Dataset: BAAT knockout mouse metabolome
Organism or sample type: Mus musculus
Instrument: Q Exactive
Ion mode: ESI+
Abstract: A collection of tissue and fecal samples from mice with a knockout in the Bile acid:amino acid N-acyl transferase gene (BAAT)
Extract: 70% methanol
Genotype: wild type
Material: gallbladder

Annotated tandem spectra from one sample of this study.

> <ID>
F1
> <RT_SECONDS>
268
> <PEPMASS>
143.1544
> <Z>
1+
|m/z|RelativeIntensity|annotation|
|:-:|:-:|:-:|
|55.0546|6|C4H7+ (C4H12N2 lost)|
|70.0652|7|C4H8N+ (C4H11N lost)|
|72.0808|29|C4H10N+ (C4H9N lost)|
|82.9819|4||
|85.0760|15|C4H9N2+ (C4H10 lost)|
|98.0599|13||
|98.0961|8|C6H12N+ (C2H7N lost)|
|100.1119|100|C6H14N+ (C2H5N lost)|
|114.1151|46||
|116.9716|11||
|118.9670|14||
|137.0138|4||
|143.1544|10|C8H19N2+ (precursor)|
END
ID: The ion is C8H19N2+. Confidence 0.99.

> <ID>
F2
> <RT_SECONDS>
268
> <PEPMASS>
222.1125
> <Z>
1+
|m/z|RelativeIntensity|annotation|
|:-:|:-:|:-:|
|58.0653|61|C3H8N+|
|59.0731|9||
|91.0614|4||
|91.0666|9||
|107.0490|12|C7H7O+|
|118.0412|13|C8H6O+•|
|119.0492|50|C8H7O+|
|135.0441|38|C8H7O2+ (C4H9NO lost)|
|163.0386|21|C9H7O3+ (C3H9N lost)|
|178.1229|28|C11H16NO+ (CO2 lost)|
|222.1121|100|C12H16NO3+ (precursor)|
END
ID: The ion is C12H16NO3+. Confidence 1.00.

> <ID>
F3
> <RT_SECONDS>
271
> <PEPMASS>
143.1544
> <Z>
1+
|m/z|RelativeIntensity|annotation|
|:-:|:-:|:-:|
|55.0545|6|C4H7+ (C4H12N2 lost)|
|70.0651|8|C4H8N+ (C4H11N lost)|
|72.0807|26|C4H10N+ (C4H9N lost)|
|82.0649|3||
|85.0760|13|C4H9N2+ (C4H10 lost)|
|98.0601|12||
|100.1120|100|C6H14N+ (C2H5N lost)|
|114.1150|51||
|116.9721|7||
|118.9671|18||
|119.9754|4||
|132.0108|4||
|143.1545|9|C8H19N2+ (precursor)|
END
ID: The ion is C8H19N2+. Confidence 0.99.

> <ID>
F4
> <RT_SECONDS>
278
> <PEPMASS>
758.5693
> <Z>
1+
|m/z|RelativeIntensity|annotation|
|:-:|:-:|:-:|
|60.0811|5|C3H10N+|
|86.0963|40|C5H12N+|
|98.9840|6|H4O4P+|
|124.9999|23|C2H6O4P+|
|148.0413|5||
|184.0732|100|C5H15NO4P+|
|572.1931|5||
|580.2094|5||
|728.0138|6||
END
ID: Fragments are those of a phosphatidylcholine. Mass fits PC 34:2, C42H80NO8P, as [M+H]+.

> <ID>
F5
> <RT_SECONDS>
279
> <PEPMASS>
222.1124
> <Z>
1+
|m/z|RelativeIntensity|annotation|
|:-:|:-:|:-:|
|53.9363|5||
|58.0653|59|C3H8N+|
|59.0729|7||
|61.9623|9||
|87.0432|8|C4H7O2+|
|107.0494|14|C7H7O+|
|118.0412|25|C8H6O+•|
|119.0493|50|C8H7O+|
|129.9130|7||
|135.0439|33|C8H7O2+ (C4H9NO lost)|
|163.0390|21|C9H7O3+ (C3H9N lost)|
|178.1223|34|C11H16NO+ (CO2 lost)|
|222.1123|100|C12H16NO3+ (precursor)|
END
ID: The ion is C12H16NO3+. Confidence 1.00.

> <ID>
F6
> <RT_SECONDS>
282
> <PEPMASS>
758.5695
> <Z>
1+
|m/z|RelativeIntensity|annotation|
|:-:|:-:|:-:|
|71.0730|5||
|86.0962|29|C5H12N+|
|124.9998|14|C2H6O4P+|
|184.0731|100|C5H15NO4P+|
|314.1380|3||
|373.1573|4||
|632.8521|5||
|758.5715|6|C42H81NO8P+ (precursor)|
END
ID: Fragments are those of a phosphatidylcholine. Mass fits PC 34:2, C42H80NO8P, as [M+H]+.

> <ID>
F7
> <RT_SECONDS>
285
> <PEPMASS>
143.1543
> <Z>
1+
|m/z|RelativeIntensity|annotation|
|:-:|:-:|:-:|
|55.0544|7|C4H7+ (C4H12N2 lost)|
|70.0652|8|C4H8N+ (C4H11N lost)|
|72.0807|30|C4H10N+ (C4H9N lost)|
|85.0760|11|C4H9N2+ (C4H10 lost)|
|98.0601|10||
|100.1120|100|C6H14N+ (C2H5N lost)|
|114.1151|58||
|116.9718|5||
|118.9672|14||
|119.9754|7||
|143.1539|13|C8H19N2+ (precursor)|
END
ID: The ion is C8H19N2+. Confidence 0.99.

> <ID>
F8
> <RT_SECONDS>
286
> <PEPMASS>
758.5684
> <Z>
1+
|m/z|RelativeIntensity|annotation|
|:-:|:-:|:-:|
|60.0808|7|C3H10N+|
|71.0730|4||
|86.0963|39|C5H12N+|
|91.0627|6||
|124.9997|28|C2H6O4P+|
|184.0731|100|C5H15NO4P+|
|262.0554|3||
|549.0448|4||
|758.5619|4|C42H81NO8P+ (precursor)|
END
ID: Level 3: PC 34:2 | C42H80NO8P | [M+H]+. Sum composition; the individual chains are not resolved.

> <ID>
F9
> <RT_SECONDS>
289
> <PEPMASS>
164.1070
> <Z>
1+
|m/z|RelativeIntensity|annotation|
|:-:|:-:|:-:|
|52.0610|4||
|105.0698|14|C8H9+ (C2H5NO lost)|
|107.0855|7|C8H11+ (C2H3NO lost)|
|118.9675|10||
|120.0807|5|C8H10N+ (C2H4O lost)|
|121.0887|11|C8H11N+•|
|123.0803|6|C8H11O+ (C2H3N lost)|
|125.1030|5||
|132.0808|21|C9H10N+ (CH4O lost)|
|136.1133|4||
|146.0961|22|C10H12N+ (H2O lost)|
|164.1069|100|C10H14NO+ (precursor)|
END
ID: C10H14NO+; most likely C10H13NO as [M+H]+. No structure assigned. Confidence 0.80.

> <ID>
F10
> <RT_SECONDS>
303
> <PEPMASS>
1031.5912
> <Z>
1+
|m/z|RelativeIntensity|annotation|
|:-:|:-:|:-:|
|55.0545|9|C4H7+|
|81.0702|12|C6H9+|
|91.0693|21||
|93.0701|12|C7H9+|
|95.0857|9|C7H11+|
|107.0860|13|C8H11+|
|119.0859|13|C9H11+|
|121.1017|11|C9H13+|
|126.0220|99|C2H8NO3S+|
|135.1169|8|C10H15+|
|145.1012|8|C11H13+|
|147.1172|19|C11H15+|
|157.1019|8|C12H13+|
|159.1172|20|C12H15+|
|161.1324|14|C12H17+|
|173.1329|8|C13H17+|
|185.1330|9|C14H17+|
|197.1321|8|C15H17+|
|199.1488|8|C15H19+|
|208.0648|9||
|209.1320|11||
|213.1651|11||
|319.2431|9||
|337.2522|16||
|462.2682|40||
|480.2772|100|C26H42NO5S+|
|498.2892|12||
|513.5721|8||
END
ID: The ion is C52H91N2O14S2+. Confidence 1.00.
Structure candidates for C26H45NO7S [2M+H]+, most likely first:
taurohyocholic acid, CC(CCC(=O)NCCS(=O)(=O)O)C1CCC2C3C(O)C(O)C4CC(O)CCC4(C)C3CCC12C (0.30)
other (0.70)

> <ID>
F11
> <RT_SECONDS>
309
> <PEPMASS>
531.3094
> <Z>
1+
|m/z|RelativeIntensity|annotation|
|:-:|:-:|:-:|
|67.0542|7||
|81.0697|13|C6H9+|
|93.0699|9|C7H9+|
|95.0855|14|C7H11+|
|105.0697|10|C8H9+|
|107.0855|7|C8H11+|
|108.0115|6|C2H6NO2S+|
|119.0855|8|C9H11+|
|121.1011|8|C9H13+|
|126.0219|100|C2H8NO3S+|
|131.0853|10|C10H11+|
|133.1012|9|C10H13+|
|143.0850|6|C11H11+|
|145.1008|9|C11H13+|
|147.1162|7|C11H15+|
|157.1008|12||
|159.1162|14|C12H15+|
|175.1115|6|C12H15O+|
|199.1473|6|C15H19+|
|211.1470|6|C16H19+|
|253.1944|6||
|307.2416|8||
|335.2367|26||
|353.2472|17||
|371.2570|8|C24H35O3+|
|460.2516|28|C26H38NO4S+ (H9NO3 lost)|
|478.2622|55|C26H40NO5S+ (2 H2O + NH3 lost)|
|496.2722|94|C26H42NO6S+ (H2O + NH3 lost)|
END
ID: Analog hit: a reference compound | CC(CCC(=O)O)C1CCC2C3C(O)CC4CC(NCCS(=O)(=O)O)CCC4(C)C3CCC12C | [M+NH4]+ | delta +13.9793 | +O -H2. Ion C26H47N2O7S+, neutral C26H43NO7S. Likely change: CH2 oxidized to a carbonyl. The scaffold is a hypothesis.

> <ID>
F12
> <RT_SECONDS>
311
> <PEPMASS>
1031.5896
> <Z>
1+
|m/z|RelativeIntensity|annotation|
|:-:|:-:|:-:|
|67.0545|4|C5H7+|
|81.0701|6|C6H9+|
|93.0701|7|C7H9+|
|95.0856|7|C7H11+|
|105.0696|11|C8H9+|
|107.0857|9|C8H11+|
|108.0117|6|C2H6NO2S+|
|109.1014|6|C8H13+|
|119.0858|6|C9H11+|
|121.1015|6|C9H13+|
|126.0219|100|C2H8NO3S+|
|131.0857|5|C10H11+|
|133.1014|6|C10H13+|
|143.0854|4|C11H11+|
|145.1015|6|C11H13+|
|147.1172|10|C11H15+|
|157.1013|5|C12H13+|
|159.1165|16|C12H15+|
|161.1317|13|C12H17+|
|173.1330|5|C13H17+|
|199.1479|5|C15H19+|
|208.0645|5|C7H14NO4S+|
|319.2427|8||
|337.2502|15||
|355.2619|7|C24H35O2+|
|462.2666|30|C26H40NO4S+|
|480.2773|88|C26H42NO5S+|
|498.2871|9|C26H44NO6S+|
END
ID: The ion is C52H91N2O14S2+. Class: Steroids and steroid derivatives. Confidence 1.00.
Structure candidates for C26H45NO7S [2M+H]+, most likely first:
taurohyocholic acid, CC(CCC(=O)NCCS(=O)(=O)O)C1CCC2C3C(O)C(O)C4CC(O)CCC4(C)C3CCC12C (0.30)
other (0.70)
